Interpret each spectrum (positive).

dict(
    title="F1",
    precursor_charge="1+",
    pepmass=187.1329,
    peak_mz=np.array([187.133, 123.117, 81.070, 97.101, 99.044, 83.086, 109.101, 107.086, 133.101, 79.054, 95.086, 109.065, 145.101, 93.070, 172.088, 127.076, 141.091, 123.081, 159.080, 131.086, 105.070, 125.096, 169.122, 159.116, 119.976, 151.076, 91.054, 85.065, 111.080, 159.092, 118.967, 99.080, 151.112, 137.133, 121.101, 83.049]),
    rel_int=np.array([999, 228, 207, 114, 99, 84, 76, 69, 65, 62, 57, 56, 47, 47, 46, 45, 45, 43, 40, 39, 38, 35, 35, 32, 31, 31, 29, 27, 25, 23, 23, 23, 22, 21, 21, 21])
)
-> Ion formula C10H19O3+; adduct and structure open. Confidence 1.00. RT = 6.4 min.
Assigned peaks: 187.133 = C10H19O3+ precursor; 169.122 = C10H17O2+ (loss of H2O); 151.112 = C10H15O+ (loss of 2 H2O); 141.091 = C8H13O2+ (loss of C2H6O); 133.101 = C10H13+ (loss of 3 H2O); 127.076 = C7H11O2+ (loss of C3H8O); 125.096 = C8H13O+ (loss of C2H6O2); 123.117 = C9H15+ (loss of CH2O2 + H2O); 123.081 = C8H11O+ (loss of C2H8O2); 121.101 = C9H13+ (loss of CH6O3); 111.080 = C7H11O+ (loss of C3H8O2); 109.101 = C8H13+ (loss of C2H6O3); 109.065 = C7H9O+ (loss of C3H10O2); 107.086 = C8H11+ (loss of C2H8O3); 105.070 = C8H9+ (loss of C2H10O3); 99.080 = C6H11O+ (loss of C4H8O2); 99.044 = C5H7O2+ (loss of C5H12O); 97.101 = C7H13+ (loss of C3H6O3); 95.086 = C7H11+ (loss of C3H8O3); 93.070 = C7H9+ (loss of C3H10O3); 91.054 = C7H7+ (loss of C3H12O3); 85.065 = C5H9O+; 83.086 = C6H11+; 83.049 = C5H7O+; 81.070 = C6H9+; 79.054 = C6H7+

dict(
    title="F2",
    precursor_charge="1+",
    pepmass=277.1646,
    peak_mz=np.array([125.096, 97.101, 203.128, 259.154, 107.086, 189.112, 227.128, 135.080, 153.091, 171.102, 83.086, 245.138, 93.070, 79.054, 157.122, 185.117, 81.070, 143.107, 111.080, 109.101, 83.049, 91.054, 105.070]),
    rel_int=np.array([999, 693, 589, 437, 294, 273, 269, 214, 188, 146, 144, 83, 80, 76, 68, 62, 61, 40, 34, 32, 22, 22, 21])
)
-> Likely formula C13H24O6 ([M+H]+, ion C13H25O6+). Confidence 1.00. RT = 6.5 min.
Possible structures for C13H24O6 [M+H]+ (probability): 9-O-(2,3-dihydroxypropyl) 1-O-methyl nonanedioate, COC(=O)CCCCCCCC(=O)OCC(O)CO (in silico) (7%); something else (93%)
Assigned peaks: 259.154 = C13H23O5+ (loss of H2O); 245.138 = C12H21O5+ (loss of CH4O); 227.128 = C12H19O4+ (loss of CH6O2); 203.128 = C10H19O4+ (loss of C3H6O2); 189.112 = C9H17O4+ (loss of C4H8O2); 185.117 = C10H17O3+ (loss of C3H8O3); 171.102 = C9H15O3+; 157.122 = C9H17O2+; 135.080 = C9H11O+; 125.096 = C8H13O+; 107.086 = C8H11+; 97.101 = C7H13+; 93.070 = C7H9+; 83.086 = C6H11+; 81.070 = C6H9+; 79.054 = C6H7+

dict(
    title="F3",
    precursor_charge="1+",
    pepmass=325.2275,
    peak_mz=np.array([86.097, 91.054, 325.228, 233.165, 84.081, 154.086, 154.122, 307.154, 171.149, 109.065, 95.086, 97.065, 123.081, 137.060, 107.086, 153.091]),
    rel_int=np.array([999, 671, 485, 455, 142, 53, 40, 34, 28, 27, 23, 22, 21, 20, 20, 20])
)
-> [M]+ of Denatonium (C21H29N2O); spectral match. CC[N+](CC)(CC(=O)Nc1c(C)cccc1C)Cc1ccccc1. Compound class: Organic acids and derivatives > Carboxylic acids and derivatives. RT = 6.6 min.
Assigned peaks: 325.228 = C21H29N2O+ precursor; 233.165 = C14H21N2O+ (loss of C7H8); 91.054 = C7H7+ benzyl/tropylium; 86.097 = C5H12N+; 84.081 = C5H10N+

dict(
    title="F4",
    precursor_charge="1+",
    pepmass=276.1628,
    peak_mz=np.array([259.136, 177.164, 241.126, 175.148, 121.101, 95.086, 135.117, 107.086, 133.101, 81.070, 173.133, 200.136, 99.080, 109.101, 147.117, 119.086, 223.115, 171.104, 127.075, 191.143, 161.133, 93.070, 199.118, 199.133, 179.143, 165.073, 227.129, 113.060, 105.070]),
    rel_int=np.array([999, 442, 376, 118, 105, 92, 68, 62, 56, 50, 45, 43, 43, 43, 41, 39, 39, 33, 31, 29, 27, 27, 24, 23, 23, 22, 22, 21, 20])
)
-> Ion formula C13H26NO3S+; adduct and structure open. Confidence 1.00. RT = 7.7 min.
Assigned peaks: 259.136 = C13H23O3S+ (loss of NH3); 241.126 = C13H21O2S+ (loss of H2O + NH3); 177.164 = C13H21+ (loss of H5NO3S); 175.148 = C13H19+; 173.133 = C13H17+; 147.117 = C11H15+; 135.117 = C10H15+; 133.101 = C10H13+; 121.101 = C9H13+; 109.101 = C8H13+; 107.086 = C8H11+; 99.080 = C6H11O+; 95.086 = C7H11+; 81.070 = C6H9+

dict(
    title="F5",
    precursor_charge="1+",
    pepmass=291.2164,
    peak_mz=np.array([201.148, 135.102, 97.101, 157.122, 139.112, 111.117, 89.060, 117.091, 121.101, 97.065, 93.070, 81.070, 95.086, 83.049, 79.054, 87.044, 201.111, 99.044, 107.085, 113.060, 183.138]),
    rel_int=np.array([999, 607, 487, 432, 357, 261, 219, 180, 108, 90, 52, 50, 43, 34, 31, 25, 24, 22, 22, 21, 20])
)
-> Likely formula C15H30O5 ([M+H]+, ion C15H31O5+). Confidence 0.99. RT = 8.0 min.
Assigned peaks: 201.148 = C11H21O3+ (loss of C4H10O2); 157.122 = C9H17O2+; 139.112 = C9H15O+; 135.102 = C6H15O3+; 121.101 = C9H13+; 117.091 = C6H13O2+; 111.117 = C8H15+; 97.101 = C7H13+; 97.065 = C6H9O+; 95.086 = C7H11+; 93.070 = C7H9+; 89.060 = C4H9O2+; 81.070 = C6H9+

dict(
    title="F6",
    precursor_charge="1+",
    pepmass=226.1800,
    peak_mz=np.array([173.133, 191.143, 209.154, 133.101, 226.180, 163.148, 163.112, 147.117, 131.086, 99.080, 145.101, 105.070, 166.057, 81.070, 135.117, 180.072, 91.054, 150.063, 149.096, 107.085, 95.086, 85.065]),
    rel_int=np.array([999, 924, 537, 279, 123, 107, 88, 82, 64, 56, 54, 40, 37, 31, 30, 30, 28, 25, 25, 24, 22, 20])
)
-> Level 3: related to the [M+NH4]+ ion of Isolactarorufin, CC1(C)CC2C(C1)C(C)(O)C13CC1(COC3=O)C2O, with -C2H2O2 (-58.0055 Da). That gives C13H20O2 ([M+NH4]+). Treat the relationship as a lead only. RT = 8.0 min.
Assigned peaks: 226.180 = C13H24NO2+ precursor; 209.154 = C13H21O2+ (loss of NH3); 191.143 = C13H19O+ (loss of H2O + NH3); 173.133 = C13H17+ (loss of 2 H2O + NH3); 163.148 = C12H19+ (loss of CH5NO2); 147.117 = C11H15+ (loss of C2H9NO2); 145.101 = C11H13+ (loss of C2H11NO2); 133.101 = C10H13+ (loss of C3H11NO2); 131.086 = C10H11+ (loss of C3H13NO2); 107.085 = C8H11+; 105.070 = C8H9+; 95.086 = C7H11+; 91.054 = C7H7+; 81.070 = C6H9+

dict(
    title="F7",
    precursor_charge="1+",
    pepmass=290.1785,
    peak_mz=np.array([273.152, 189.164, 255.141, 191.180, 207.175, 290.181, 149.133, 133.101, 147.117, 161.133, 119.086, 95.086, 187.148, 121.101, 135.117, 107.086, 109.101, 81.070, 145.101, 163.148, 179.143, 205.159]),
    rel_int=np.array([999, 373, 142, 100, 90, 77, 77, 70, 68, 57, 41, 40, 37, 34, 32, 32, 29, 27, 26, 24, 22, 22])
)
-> Likely formula C14H24O3S ([M+NH4]+, ion C14H28NO3S+). Confidence 0.97. RT = 8.4 min.
Assigned peaks: 290.181 = C14H28NO3S+ precursor; 273.152 = C14H25O3S+ (loss of NH3); 255.141 = C14H23O2S+ (loss of H2O + NH3); 207.175 = C14H23O+ (loss of H5NO2S); 191.180 = C14H23+ (loss of H5NO3S); 189.164 = C14H21+; 161.133 = C12H17+; 149.133 = C11H17+; 147.117 = C11H15+; 133.101 = C10H13+; 119.086 = C9H11+; 95.086 = C7H11+

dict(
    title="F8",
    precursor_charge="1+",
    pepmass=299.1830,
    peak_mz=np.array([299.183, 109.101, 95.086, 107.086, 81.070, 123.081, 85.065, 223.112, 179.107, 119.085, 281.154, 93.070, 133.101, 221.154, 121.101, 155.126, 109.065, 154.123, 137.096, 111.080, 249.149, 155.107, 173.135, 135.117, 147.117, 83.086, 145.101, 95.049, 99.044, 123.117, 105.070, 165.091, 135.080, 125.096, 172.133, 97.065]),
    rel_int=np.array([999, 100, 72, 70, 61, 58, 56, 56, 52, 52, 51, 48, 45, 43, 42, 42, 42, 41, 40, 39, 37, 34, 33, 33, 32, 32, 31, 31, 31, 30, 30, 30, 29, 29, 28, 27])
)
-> Likely formula C14H28O5 ([M+Na]+, ion C14H28NaO5+). This ion alone may not settle the call. Confidence 0.92. RT = 8.8 min.
Assigned peaks: 299.183 = C14H28NaO5+ precursor; 221.154 = C14H21O2+ (loss of H7NaO3); 179.107 = C11H15O2+; 155.107 = C9H15O2+; 147.117 = C11H15+; 145.101 = C11H13+; 137.096 = C9H13O+; 135.117 = C10H15+; 135.080 = C9H11O+; 133.101 = C10H13+; 125.096 = C8H13O+; 123.117 = C9H15+; 123.081 = C8H11O+; 121.101 = C9H13+; 119.085 = C9H11+; 111.080 = C7H11O+; 109.101 = C8H13+; 109.065 = C7H9O+; 107.086 = C8H11+; 105.070 = C8H9+; 99.044 = C5H7O2+; 97.065 = C6H9O+; 95.086 = C7H11+; 95.049 = C6H7O+; 93.070 = C7H9+; 85.065 = C5H9O+; 83.086 = C6H11+; 81.070 = C6H9+

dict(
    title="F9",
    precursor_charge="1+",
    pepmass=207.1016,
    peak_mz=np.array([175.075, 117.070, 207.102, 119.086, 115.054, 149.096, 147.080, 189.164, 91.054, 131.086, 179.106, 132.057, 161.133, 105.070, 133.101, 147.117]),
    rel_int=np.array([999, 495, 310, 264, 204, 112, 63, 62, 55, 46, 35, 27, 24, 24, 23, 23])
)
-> Level 3: related to the [M+H-H2O]+ ion of Sinapyl alcohol, COc1cc(C=CCO)cc(OC)c1O, with +CH2 (+14.0157 Da). That gives C12H15O3+. The scaffold is a hypothesis. RT = 9.0 min.
Assigned peaks: 207.102 = C12H15O3+ precursor; 175.075 = C11H11O2+ (loss of CH4O); 147.080 = C10H11O+ (loss of C2H4O2); 119.086 = C9H11+ (loss of C3H4O3); 117.070 = C9H9+ (loss of C3H6O3); 115.054 = C9H7+ (loss of C3H8O3); 105.070 = C8H9+; 91.054 = C7H7+

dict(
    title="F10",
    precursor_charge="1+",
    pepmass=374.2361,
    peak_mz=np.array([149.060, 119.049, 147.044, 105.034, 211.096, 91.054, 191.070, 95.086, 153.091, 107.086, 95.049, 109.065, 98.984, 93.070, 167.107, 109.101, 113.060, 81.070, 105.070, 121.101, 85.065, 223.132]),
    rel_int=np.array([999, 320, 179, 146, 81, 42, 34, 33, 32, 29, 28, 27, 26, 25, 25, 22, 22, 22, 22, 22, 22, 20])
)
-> Formula only (level 4): C19H35NO4S, [M+H]+. RT = 9.5 min.
Assigned peaks: 211.096 = C11H15O4+; 149.060 = C9H9O2+; 147.044 = C9H7O2+; 119.049 = C8H7O+; 105.034 = C7H5O+; 91.054 = C7H7+

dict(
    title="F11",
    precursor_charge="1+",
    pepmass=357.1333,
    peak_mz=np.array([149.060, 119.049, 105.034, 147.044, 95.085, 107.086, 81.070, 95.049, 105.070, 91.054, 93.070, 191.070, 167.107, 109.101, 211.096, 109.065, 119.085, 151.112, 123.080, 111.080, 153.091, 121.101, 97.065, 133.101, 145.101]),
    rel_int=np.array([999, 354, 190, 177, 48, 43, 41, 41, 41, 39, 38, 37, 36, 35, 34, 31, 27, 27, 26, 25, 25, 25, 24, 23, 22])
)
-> Ion formula C20H21O6+; adduct and structure open. Confidence 0.98. RT = 9.6 min.
Assigned peaks: 149.060 = C9H9O2+; 147.044 = C9H7O2+; 119.049 = C8H7O+; 107.086 = C8H11+; 105.070 = C8H9+; 105.034 = C7H5O+; 95.085 = C7H11+; 95.049 = C6H7O+; 81.070 = C6H9+

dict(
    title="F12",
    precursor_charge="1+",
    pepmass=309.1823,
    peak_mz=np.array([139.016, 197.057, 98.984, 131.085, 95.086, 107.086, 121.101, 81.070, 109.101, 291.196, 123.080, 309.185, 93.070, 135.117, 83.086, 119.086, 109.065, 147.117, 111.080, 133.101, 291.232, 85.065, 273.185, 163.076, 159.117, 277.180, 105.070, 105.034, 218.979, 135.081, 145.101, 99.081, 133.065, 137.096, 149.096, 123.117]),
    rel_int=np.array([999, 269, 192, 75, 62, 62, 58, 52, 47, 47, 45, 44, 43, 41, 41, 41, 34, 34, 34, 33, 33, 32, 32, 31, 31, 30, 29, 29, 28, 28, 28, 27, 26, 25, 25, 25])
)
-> Ion formula C19H26NaO2+; adduct and structure open. This ion alone may not settle the call. Confidence 0.93. RT = 10.0 min.
Assigned peaks: 309.185 = C19H26NaO2+ precursor; 197.057 = C11H10NaO2+; 135.117 = C10H15+; 131.085 = C10H11+; 123.080 = C8H11O+; 121.101 = C9H13+; 119.086 = C9H11+; 109.101 = C8H13+; 107.086 = C8H11+; 95.086 = C7H11+; 93.070 = C7H9+; 83.086 = C6H11+; 81.070 = C6H9+

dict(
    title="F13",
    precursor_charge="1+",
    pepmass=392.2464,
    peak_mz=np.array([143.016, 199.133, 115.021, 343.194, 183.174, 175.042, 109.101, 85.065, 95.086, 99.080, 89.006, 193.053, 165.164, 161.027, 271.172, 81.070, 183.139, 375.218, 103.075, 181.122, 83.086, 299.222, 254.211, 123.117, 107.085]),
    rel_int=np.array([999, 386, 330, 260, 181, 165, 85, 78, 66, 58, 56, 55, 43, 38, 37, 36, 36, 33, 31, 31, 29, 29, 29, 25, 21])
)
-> Ion formula C19H38NO5S+; adduct and structure open. Confidence 0.96. RT = 10.6 min.
Assigned peaks: 343.194 = C18H31O4S+ (loss of CH7NO); 199.133 = C11H19O3+; 193.053 = C7H13O4S+; 183.174 = C12H23O+; 175.042 = C7H11O3S+; 165.164 = C12H21+; 143.016 = C6H7O2S+; 115.021 = C5H7OS+; 109.101 = C8H13+; 99.080 = C6H11O+; 95.086 = C7H11+; 89.006 = C3H5OS+; 85.065 = C5H9O+

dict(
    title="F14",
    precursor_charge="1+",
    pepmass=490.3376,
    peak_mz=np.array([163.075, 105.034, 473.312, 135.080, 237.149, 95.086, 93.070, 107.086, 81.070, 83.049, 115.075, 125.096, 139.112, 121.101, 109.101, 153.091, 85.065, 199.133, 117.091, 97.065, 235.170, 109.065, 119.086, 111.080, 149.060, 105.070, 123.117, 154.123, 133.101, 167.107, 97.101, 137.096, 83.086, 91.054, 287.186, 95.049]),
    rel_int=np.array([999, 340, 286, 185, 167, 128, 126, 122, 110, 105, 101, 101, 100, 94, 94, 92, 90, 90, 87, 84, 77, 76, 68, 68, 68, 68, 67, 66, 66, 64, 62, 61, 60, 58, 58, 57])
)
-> Tentative composition C25H48NO8+. Confidence 0.80. RT = 10.8 min.
Assigned peaks: 473.312 = C25H45O8+ (loss of NH3); 287.186 = C15H27O5+; 237.149 = C14H21O3+; 235.170 = C15H23O2+; 199.133 = C11H19O3+; 167.107 = C10H15O2+; 163.075 = C10H11O2+; 154.123 = C9H16NO+; 153.091 = C9H13O2+; 149.060 = C9H9O2+; 139.112 = C9H15O+; 137.096 = C9H13O+; 135.080 = C9H11O+; 133.101 = C10H13+; 125.096 = C8H13O+; 123.117 = C9H15+; 121.101 = C9H13+; 119.086 = C9H11+; 117.091 = C6H13O2+; 115.075 = C6H11O2+; 111.080 = C7H11O+; 109.101 = C8H13+; 109.065 = C7H9O+; 107.086 = C8H11+; 105.070 = C8H9+; 105.034 = C7H5O+; 97.101 = C7H13+; 97.065 = C6H9O+; 95.086 = C7H11+; 95.049 = C6H7O+; 93.070 = C7H9+; 91.054 = C7H7+; 85.065 = C5H9O+; 83.086 = C6H11+; 83.049 = C5H7O+; 81.070 = C6H9+

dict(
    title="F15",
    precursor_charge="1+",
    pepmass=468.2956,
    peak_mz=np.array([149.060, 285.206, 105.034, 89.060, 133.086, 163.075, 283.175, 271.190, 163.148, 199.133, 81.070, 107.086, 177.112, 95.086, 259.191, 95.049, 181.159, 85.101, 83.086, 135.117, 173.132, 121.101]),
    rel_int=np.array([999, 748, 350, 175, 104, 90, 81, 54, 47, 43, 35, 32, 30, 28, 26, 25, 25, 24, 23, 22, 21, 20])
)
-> Likely formula C25H38O7 ([M+NH4]+, ion C25H42NO7+). Confidence 0.96. RT = 10.9 min.
Assigned peaks: 285.206 = C16H29O4+; 283.175 = C12H27O7+; 271.190 = C15H27O4+; 199.133 = C11H19O3+; 163.148 = C12H19+; 163.075 = C10H11O2+; 149.060 = C9H9O2+; 105.034 = C7H5O+

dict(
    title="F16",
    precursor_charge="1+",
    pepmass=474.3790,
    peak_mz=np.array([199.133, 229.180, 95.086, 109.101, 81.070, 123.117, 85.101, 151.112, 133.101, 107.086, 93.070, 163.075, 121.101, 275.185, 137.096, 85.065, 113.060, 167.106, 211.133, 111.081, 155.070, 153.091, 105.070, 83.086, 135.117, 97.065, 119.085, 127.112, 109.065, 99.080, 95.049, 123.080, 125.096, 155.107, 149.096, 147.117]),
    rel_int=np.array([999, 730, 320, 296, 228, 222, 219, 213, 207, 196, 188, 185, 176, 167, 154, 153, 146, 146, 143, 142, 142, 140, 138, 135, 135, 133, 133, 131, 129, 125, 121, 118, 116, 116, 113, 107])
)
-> Tentative composition C26H52NO6+. Confidence 0.85. RT = 11.1 min.
Assigned peaks: 275.185 = C14H27O5+; 229.180 = C13H25O3+; 211.133 = C12H19O3+; 199.133 = C11H19O3+; 167.106 = C10H15O2+; 163.075 = C10H11O2+; 155.107 = C9H15O2+; 155.070 = C8H11O3+; 153.091 = C9H13O2+; 151.112 = C10H15O+; 149.096 = C10H13O+; 147.117 = C11H15+; 137.096 = C9H13O+; 135.117 = C10H15+; 133.101 = C10H13+; 127.112 = C8H15O+; 125.096 = C8H13O+; 123.117 = C9H15+; 123.080 = C8H11O+; 121.101 = C9H13+; 119.085 = C9H11+; 113.060 = C6H9O2+; 111.081 = C7H11O+; 109.101 = C8H13+; 109.065 = C7H9O+; 107.086 = C8H11+; 105.070 = C8H9+; 99.080 = C6H11O+; 97.065 = C6H9O+; 95.086 = C7H11+; 95.049 = C6H7O+; 93.070 = C7H9+; 85.101 = C6H13+; 85.065 = C5H9O+; 83.086 = C6H11+; 81.070 = C6H9+

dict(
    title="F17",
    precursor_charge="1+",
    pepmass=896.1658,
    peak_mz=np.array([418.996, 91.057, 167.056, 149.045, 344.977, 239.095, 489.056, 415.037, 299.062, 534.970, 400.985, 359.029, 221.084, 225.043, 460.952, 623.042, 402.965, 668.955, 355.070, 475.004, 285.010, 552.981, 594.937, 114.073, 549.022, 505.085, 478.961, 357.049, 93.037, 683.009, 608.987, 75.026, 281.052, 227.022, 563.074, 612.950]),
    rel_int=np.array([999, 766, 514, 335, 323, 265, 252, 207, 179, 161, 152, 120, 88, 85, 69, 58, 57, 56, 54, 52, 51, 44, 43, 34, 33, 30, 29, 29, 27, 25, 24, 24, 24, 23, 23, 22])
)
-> Unknown. RT = 11.4 min

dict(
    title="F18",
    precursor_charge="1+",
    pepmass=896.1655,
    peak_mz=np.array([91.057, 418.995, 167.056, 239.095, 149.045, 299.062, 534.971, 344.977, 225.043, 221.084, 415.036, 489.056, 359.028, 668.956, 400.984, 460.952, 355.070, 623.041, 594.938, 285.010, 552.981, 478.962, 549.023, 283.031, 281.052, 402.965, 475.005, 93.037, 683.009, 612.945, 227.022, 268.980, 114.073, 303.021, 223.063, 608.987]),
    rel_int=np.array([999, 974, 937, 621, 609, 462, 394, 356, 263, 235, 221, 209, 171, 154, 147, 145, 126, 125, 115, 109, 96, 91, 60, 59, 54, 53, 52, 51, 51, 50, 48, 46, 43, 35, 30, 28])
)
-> No annotation. RT = 11.6 min

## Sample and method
Source given for the study: environmental samples
Instrument: Q Exactive
Study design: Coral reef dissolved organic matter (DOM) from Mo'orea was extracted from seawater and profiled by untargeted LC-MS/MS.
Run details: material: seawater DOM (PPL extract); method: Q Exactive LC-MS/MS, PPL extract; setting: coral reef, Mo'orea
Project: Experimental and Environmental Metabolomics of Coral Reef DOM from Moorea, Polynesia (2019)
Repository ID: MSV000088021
